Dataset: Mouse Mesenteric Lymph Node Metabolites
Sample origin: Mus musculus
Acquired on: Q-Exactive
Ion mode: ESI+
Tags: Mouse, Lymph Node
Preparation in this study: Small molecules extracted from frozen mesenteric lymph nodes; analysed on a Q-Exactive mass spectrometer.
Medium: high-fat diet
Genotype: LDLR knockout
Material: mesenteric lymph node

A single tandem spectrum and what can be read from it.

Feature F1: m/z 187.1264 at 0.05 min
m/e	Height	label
88.022	100.0	C3H6NS+ (C6H13N lost)
187.127	40.4	precursor
83.086	23.2	C6H11+
130.845	5.2
114.056	4.4

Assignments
F1 (187.1264): Ion C9H19N2S+, likely [M+H]+ of C9H18N2S; structure open.
Candidates for C9H18N2S [M+H]+, with the chance of each: 23% 3-cyclohexyl-1,1-dimethylthiourea, CN(C)C(=S)NC1CCCCC1; 5% 3-butyl-2,3,6,7-tetrahydro-1,4-thiazepin-5-amine, CCCCC1CSCCC(N)=N1; 72% none of these
